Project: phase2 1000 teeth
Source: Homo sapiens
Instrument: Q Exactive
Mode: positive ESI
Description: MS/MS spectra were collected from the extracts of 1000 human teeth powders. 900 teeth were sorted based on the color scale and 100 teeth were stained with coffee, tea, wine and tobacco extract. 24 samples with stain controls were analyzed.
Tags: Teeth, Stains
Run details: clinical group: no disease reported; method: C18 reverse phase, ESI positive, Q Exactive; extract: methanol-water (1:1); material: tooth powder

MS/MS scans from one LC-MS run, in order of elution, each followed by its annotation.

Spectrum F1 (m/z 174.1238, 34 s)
data = [(100.0757, 6, "C5H10NO+"), (113.0598, 100, "C6H9O2+"), (114.0551, 4, "C5H8NO2+"), (115.0754, 76, "C6H11O2+"), (132.1020, 6, "C6H14NO2+"), (174.1240, 63, "C7H16N3O2+ (precursor)")]
-> Ion C7H16N3O2+, likely [M+H]+ of C7H15N3O2; structure open.

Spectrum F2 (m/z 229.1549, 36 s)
data = [(84.0446, 3, "C4H6NO+"), (84.0810, 2, "C5H10N+"), (86.0966, 30, "C5H12N+"), (100.0758, 3, "C5H10NO+"), (112.0758, 10, "C6H10NO+"), (116.0707, 57, "C5H10NO2+"), (129.1023, 6, "C6H13N2O+"), (130.1060, 6), (132.1019, 2, "C6H14NO2+"), (140.0706, 6, "C7H10NO2+"), (183.1136, 7, "C9H15N2O2+"), (183.1493, 12, "C10H19N2O+"), (211.1087, 4), (229.1549, 100, "C11H21N2O3+ (precursor)")]
-> Ion C11H21N2O3+, likely [M+H]+ of C11H20N2O3; structure open. Class: Carboxylic acids and derivatives.
Structure candidates for C11H20N2O3 [M+H]+, most likely first: 0.05 Leucylproline, CC(C)CC(N)C(=O)N1CCCC1C(=O)O | 0.04 Pro-ile, CCC(C)C(NC(=O)C1CCCN1)C(=O)O | 0.04 H-Ile-Pro-OH, CCC(C)C(N)C(=O)N1CCCC1C(=O)O | 0.87 something else

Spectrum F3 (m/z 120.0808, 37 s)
data = [(91.0543, 2, "C7H7+"), (93.0699, 7, "C7H9+"), (103.0543, 24, "C8H7+"), (120.0809, 100, "C8H10N+ (precursor)")]
-> Composition C8H10N+; not identified further.

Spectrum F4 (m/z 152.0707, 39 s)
data = [(91.0543, 100, "C7H7+"), (107.0492, 11, "C7H7O+"), (110.0601, 45, "C6H8NO+"), (134.0601, 5, "C8H8NO+"), (152.0708, 59, "C8H10NO2+ (precursor)")]
-> Composition C8H10NO2+; not identified further.

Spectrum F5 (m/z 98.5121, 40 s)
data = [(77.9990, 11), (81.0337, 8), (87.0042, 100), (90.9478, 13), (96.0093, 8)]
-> Unassigned.

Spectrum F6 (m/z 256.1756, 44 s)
data = [(89.0598, 100, "C4H9O2+ (piece *CCOCCO)"), (133.0860, 74, "C6H13O3+ (piece *CCOCCOCCO)"), (151.0967, 7, "C6H15O4+ (piece *OCCOCCOCCO)"), (177.1122, 12, "C8H17O4+ (piece *CCOCCOCCOCCO)"), (195.1229, 5, "C8H19O5+ (piece *OCCOCCOCCOCCO)"), (239.1491, 81, "C10H23O6+")]
-> [M+NH4]+ of C10H22O6: pentaethylene glycol, OCCOCCOCCOCCOCCO.
Structure candidates for C10H22O6 [M+NH4]+, most likely first: 0.91 pentaethylene glycol, OCCOCCOCCOCCOCCO | 0.09 something else

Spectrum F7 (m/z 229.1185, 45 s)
data = [(84.0445, 53, "C4H6NO+"), (86.0965, 53, "C5H12N+"), (116.0706, 100, "C5H10NO2+"), (118.0863, 44, "C5H12NO2+"), (138.0913, 9, "C8H12NO+"), (155.1180, 8, "C8H15N2O+"), (183.1129, 93, "C9H15N2O2+"), (211.1077, 6, "C10H15N2O3+"), (229.1185, 12, "C10H17N2O4+ (precursor)")]
-> Level 3: C10H16N2O4 | [M+H]+ | Pyroglutamylvaline or isomer | CC(C)C(NC(=O)C1CCC(=O)N1)C(=O)O

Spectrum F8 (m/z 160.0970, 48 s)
data = [(86.0602, 100, "C4H8NO+"), (90.9478, 8), (100.0757, 6, "C5H10NO+"), (101.0598, 22, "C5H9O2+"), (113.9638, 27), (114.0915, 32), (128.0707, 19, "C6H10NO2+"), (131.9744, 12)]
-> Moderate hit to C2:0 N-Acyl 5-aminovaleric acid, CC(=O)NCCCCC(=O)O; C7H13NO3 as [M+H]+. The formula is firmer than the structure.

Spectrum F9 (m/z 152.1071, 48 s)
data = [(91.0543, 14, "C7H7+"), (134.0965, 11, "C9H12N+"), (137.0836, 89, "C8H11NO+•"), (152.1070, 100, "C9H14NO+ (precursor)")]
-> Ion C9H14NO+, likely [M+H]+ of C9H13NO; structure open.

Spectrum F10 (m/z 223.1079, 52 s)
data = [(120.0809, 100, "C8H10N+ phenylalanine immonium"), (166.0864, 60, "C9H12NO2+ (piece *NC(Cc1ccccc1)C(=O)O)"), (177.1024, 22, "C10H13N2O+"), (186.0901, 8), (223.1075, 5, "C11H15N2O3+ (precursor)")]
-> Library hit: Glycyl-L-phenylalanine; C11H14N2O3; [M+H]+; c1cccc(CC(NC(=O)CN)C(=O)O)c1.

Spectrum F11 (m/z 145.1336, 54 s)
data = [(84.9598, 7), (88.1122, 100, "C5H14N+"), (121.9663, 12), (122.0193, 21), (145.1336, 28, "C7H17N2O+ (precursor)")]
-> Ion C7H17N2O+, likely [M+H]+ of C7H16N2O; structure open.
Structure candidates for C7H16N2O [M+H]+, most likely first: 0.04 2-amino-N-(3-methylbutyl)acetamide, CC(C)CCNC(=O)CN (in silico) | 0.04 2-amino-N-(2-methylbutyl)acetamide, CCC(C)CNC(=O)CN (in silico) | 0.03 2-amino-N-pentylacetamide, CCCCCNC(=O)CN (in silico) | 0.89 something else

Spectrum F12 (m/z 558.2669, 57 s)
data = [(75.0556, 3, "C2H7N2O+"), (112.0869, 6, "C5H10N3+"), (113.0709, 3, "C5H9N2O+"), (115.0867, 8, "C5H11N2O+"), (127.0866, 4, "C6H11N2O+"), (136.0758, 60, "C8H10NO+"), (138.0662, 6, "C6H8N3O+"), (140.0818, 12, "C6H10N3O+"), (152.0818, 5, "C7H10N3O+"), (155.0816, 9, "C7H11N2O2+"), (172.1081, 5, "C7H14N3O2+"), (180.0769, 4, "C8H10N3O2+"), (182.0812, 4, "C9H12NO3+"), (197.1033, 48, "C8H13N4O2+"), (214.1299, 18, "C8H16N5O2+"), (232.1405, 16, "C8H18N5O3+"), (275.1499, 4), (345.1448, 8, "C18H21N2O5+"), (349.1987, 3, "C16H25N6O3+"), (360.1670, 5, "C17H22N5O4+"), (395.2040, 18, "C17H27N6O5+"), (558.2672, 100, "C26H36N7O7+ (precursor)")]
-> Ion C26H36N7O7+, likely [M+H]+ of C26H35N7O7; structure open. Class: Polypeptides.
Structure candidates for C26H35N7O7 [M+H]+, most likely first: 0.13 N=C(N)NCCCC(NC(=O)CN)C(=O)NC(Cc1ccc(O)cc1)C(=O)NC(Cc1ccc(O)cc1)C(=O)O (in silico) | 0.87 something else

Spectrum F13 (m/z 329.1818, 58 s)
data = [(84.0445, 13, "C4H6NO+"), (86.0602, 7, "C4H8NO+"), (86.0965, 53, "C5H12N+"), (87.0554, 9, "C3H7N2O+"), (105.0659, 100, "C3H9N2O2+"), (129.0658, 5, "C5H9N2O2+"), (131.0815, 12, "C5H11N2O2+"), (141.0658, 5, "C6H9N2O2+"), (197.1284, 47, "C10H17N2O2+"), (225.1235, 15, "C11H17N2O3+"), (284.1601, 5, "C13H22N3O4+"), (311.1710, 11, "C14H23N4O4+"), (312.1548, 15, "C14H22N3O5+")]
-> Ion C14H25N4O5+, likely [M+H]+ of C14H24N4O5; structure open.
Structure candidates for C14H24N4O5 [M+H]+, most likely first: 0.19 CC(C)CC(NC(=O)C1CCC(=O)N1)C(=O)NC(CO)C(N)=O (in silico) | 0.81 something else

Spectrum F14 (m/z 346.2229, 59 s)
data = [(81.0700, 6, "C6H9+"), (84.0809, 4, "C5H10N+"), (102.0913, 100, "C5H12NO+"), (123.1168, 20, "C9H15+"), (128.1069, 4, "C7H14NO+"), (145.0495, 4, "C6H9O4+"), (346.2225, 55, "C17H32NO6+ (precursor)")]
-> Ion C17H32NO6+, likely [M+H]+ of C17H31NO6; structure open.
Structure candidates for C17H31NO6 [M+H]+, most likely first: 0.16 CC1(C)CC(OC(=O)CCC(=O)OCCO)CC(C)(C)N1CCO (in silico) | 0.05 CC1(C)CC(OCCOC(=O)CCC(=O)O)CC(C)(C)N1CCO (in silico) | 0.79 something else

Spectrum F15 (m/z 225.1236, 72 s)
data = [(84.0445, 58, "C4H6NO+"), (86.0965, 100, "C5H12N+"), (129.0658, 9, "C5H9N2O2+"), (141.0659, 8, "C6H9N2O2+"), (197.1284, 40, "C10H17N2O2+"), (225.1244, 7, "C11H17N2O3+ (precursor)")]
-> Composition C11H17N2O3+; not identified further.

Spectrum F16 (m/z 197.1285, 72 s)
data = [(84.0445, 100, "C4H6NO+"), (86.0965, 98, "C5H12N+"), (96.0444, 4, "C5H6NO+"), (113.0710, 5, "C5H9N2O+"), (129.0658, 15, "C5H9N2O2+"), (141.0659, 7, "C6H9N2O2+"), (152.1070, 7, "C9H14NO+"), (197.1285, 19, "C10H17N2O2+ (precursor)")]
-> Composition C10H17N2O2+; not identified further.

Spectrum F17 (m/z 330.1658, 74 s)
data = [(84.0445, 20, "C4H6NO+"), (86.0965, 53, "C5H12N+"), (88.0393, 11, "C3H6NO2+"), (106.0498, 100, "C3H8NO3+"), (129.0658, 8, "C5H9N2O2+"), (141.0658, 7, "C6H9N2O2+"), (197.1283, 65, "C10H17N2O2+"), (225.1233, 11, "C11H17N2O3+"), (312.1546, 12, "C14H22N3O5+")]
-> Composition C14H24N3O6+; not identified further.
Structure candidates, most likely first: 0.12 Glu-Leu-Ser, CC(C)CC(NC(=O)C(N)CCC(=O)O)C(=O)NC(CO)C(=O)O as [M+H-H2O]+ | 0.07 CC(C)CC(NC(=O)C1CCC(=O)N1)C(=O)NC(CO)C(=O)O as [M+H]+ (in silico) | 0.04 Glu-Ile-Ser, CCC(C)C(NC(=O)C(N)CCC(=O)O)C(=O)NC(CO)C(=O)O as [M+H-H2O]+ | 0.77 something else

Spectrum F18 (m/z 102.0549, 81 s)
data = [(79.0181, 53), (84.0445, 71, "C4H6NO+"), (84.0810, 3), (85.0285, 25, "C4H5O2+"), (85.0648, 3), (88.0232, 20), (102.0550, 100, "C4H8NO2+ (precursor)")]
-> Ion C4H8NO2+, likely [M+H]+ of C4H7NO2; structure open.
Structure candidates, most likely first: 0.19 .gamma.-Amino-.beta.-hydroxybutyric acid, NCC(O)CC(=O)O as [M+H-H2O]+ | 0.04 4-aminobut-2-enoic acid, NCC=CC(=O)O as [M+H]+ | 0.03 3-iminobutanoic acid, CC(=N)CC(=O)O as [M+H]+ | 0.74 something else

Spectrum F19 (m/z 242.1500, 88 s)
data = [(84.0445, 32, "C4H6NO+"), (86.0965, 73, "C5H12N+"), (129.0658, 11, "C5H9N2O2+"), (129.1022, 21, "C6H13N2O+"), (141.0658, 9, "C6H9N2O2+"), (196.1445, 4, "C10H18N3O+"), (197.1284, 100, "C10H17N2O2+"), (225.1234, 16, "C11H17N2O3+"), (242.1500, 8, "C11H20N3O3+ (precursor)")]
-> Composition C11H20N3O3+; not identified further.
Structure candidates for C11H19N3O3 [M+H]+, most likely first: 0.30 CC(C)CC1NC(=O)C(CCC(N)=O)NC1=O | 0.06 CC(C)CC(NC(=O)C1CCC(=O)N1)C(N)=O | 0.03 CC(C)CC(N)C(=O)NC(=O)C1CCC(=O)N1 (in silico) | 0.61 something else

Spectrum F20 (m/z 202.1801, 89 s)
data = [(81.0701, 14, "C6H9+"), (84.0809, 2, "C5H10N+"), (85.0649, 8, "C5H9O+"), (90.0551, 2), (95.0855, 2), (102.0914, 26, "C5H12NO+"), (123.1169, 46, "C9H15+"), (146.1176, 13, "C7H16NO2+"), (156.1021, 2), (157.0972, 4), (184.1337, 3), (202.1802, 100, "C11H24NO2+ (precursor)")]
-> C11H23NO2, [M+H]+: 4-Hydroxy-1-(2-hydroxyethyl)-2,2,6,6-tetramethylpiperidine or an isomer (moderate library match). CC1(C)CC(O)CC(C)(C)N1CCO

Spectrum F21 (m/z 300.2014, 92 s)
data = [(89.0597, 100, "C4H9O2+ (piece *CCOCCO)"), (133.0859, 65, "C6H13O3+ (piece *CCOCCOCCO)"), (177.1121, 20), (195.1227, 4, "C8H19O5+ (piece *OCCOCCOCCOCCO)"), (197.1283, 6), (283.1748, 54, "C12H27O7+")]
-> [M+NH4]+ of C12H26O7: Hexaethylene glycol, OCCOCCOCCOCCOCCOCCO.
Structure candidates for C12H26O7 [M+NH4]+, most likely first: 0.95 Hexaethylene glycol, OCCOCCOCCOCCOCCOCCO | 0.05 something else

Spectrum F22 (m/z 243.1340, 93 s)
data = [(81.0700, 9, "C6H9+"), (84.0445, 45, "C4H6NO+"), (84.0808, 6, "C5H10N+"), (85.0478, 5), (86.0965, 100, "C5H12N+"), (87.0997, 16), (102.0913, 80, "C5H12NO+"), (123.1168, 26, "C9H15+"), (129.0658, 26, "C5H9N2O2+"), (141.0658, 10, "C6H9N2O2+"), (193.1384, 9), (197.1284, 85, "C10H17N2O2+"), (198.1319, 41), (225.1235, 37, "C11H17N2O3+"), (226.1268, 5)]
-> Ion C11H19N2O4+, likely [M+H]+ of C11H18N2O4; structure open.
Structure candidates for C11H18N2O4 [M+H]+, most likely first: 0.15 CC(C)CC1NC(=O)C(CCC(=O)O)NC1=O | 0.06 Pyroglutamylleucine, CC(C)CC(NC(=O)C1CCC(=O)N1)C(=O)O | 0.04 3-(5-butan-2-yl-3,6-dioxopiperazin-2-yl)propanoic acid, CCC(C)C1NC(=O)C(CCC(=O)O)NC1=O | 0.03 PyroglutamylIsoleucine, CCC(C)C(NC(=O)C1CCC(=O)N1)C(=O)O | 0.72 something else

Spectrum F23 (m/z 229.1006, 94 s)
data = [(86.0965, 4, "C5H12N+"), (125.0710, 21, "C6H9N2O+"), (153.1022, 11, "C8H13N2O+"), (181.0972, 100, "C9H13N2O2+"), (229.1008, 19, "C10H17N2O2S+ (precursor)")]
-> Composition C10H17N2O2S+; not identified further.

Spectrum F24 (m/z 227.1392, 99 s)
data = [(86.0602, 46, "C4H8NO+"), (86.0965, 79, "C5H12N+"), (114.0550, 5, "C5H8NO2+"), (124.1121, 4, "C8H14N+"), (153.1386, 31, "C9H17N2+"), (181.1336, 41, "C10H17N2O+"), (199.1441, 9, "C10H19N2O2+"), (209.1285, 10, "C11H17N2O2+"), (227.1391, 100, "C11H19N2O3+ (precursor)")]
-> Ion C11H19N2O3+, likely [M+H]+ of C11H18N2O3; structure open.
Structure candidates for C11H18N2O3 [M+H]+, most likely first: 0.27 CC(C)CC1NC(=O)C2C(O)CCN2C1=O | 0.12 cyclo(L-Leu-L-4-Hyp), CC(C)CC1NC(=O)C2CC(O)CN2C1=O | 0.09 cyclo(2-Hydroxy-Pro-Leu), CC(C)CC1NC(=O)C2(O)CCCN2C1=O | 0.06 CCC(C)C1NC(=O)C2C(O)CCN2C1=O | 0.06 CC(C)CC1N=C(O)C2CCC(O)N2C1=O | 0.40 something else

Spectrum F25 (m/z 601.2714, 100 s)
data = [(86.0601, 4, "C4H8NO+"), (101.0346, 9, "C3H5N2O2+"), (112.0869, 18, "C5H10N3+"), (115.0866, 14, "C5H11N2O+"), (136.0757, 68, "C8H10NO+"), (140.0818, 8, "C6H10N3O+"), (155.0815, 4, "C7H11N2O2+"), (172.1081, 8, "C7H14N3O2+"), (182.0811, 4, "C9H12NO3+"), (197.1033, 26, "C8H13N4O2+"), (198.0871, 4, "C8H12N3O3+"), (215.1140, 4, "C8H15N4O3+"), (229.1409, 6, "C8H17N6O2+"), (240.1094, 9, "C9H14N5O3+"), (257.1357, 20, "C9H17N6O3+"), (275.1475, 16), (321.1551, 4), (345.1445, 7), (438.2102, 11, "C18H28N7O6+"), (558.2671, 8, "C26H36N7O7+"), (584.2466, 11, "C27H34N7O8+"), (601.2726, 100, "C27H37N8O8+ (precursor)")]
-> Ion C27H37N8O8+, likely [M+H]+ of C27H36N8O8; structure open.
Structure candidates for C27H36N8O8 [M+H]+, most likely first: 0.17 N=C(N)NCCCC(NC(=O)CNC(N)=O)C(=O)NC(Cc1ccc(O)cc1)C(=O)NC(Cc1ccc(O)cc1)C(=O)O (in silico) | 0.83 something else
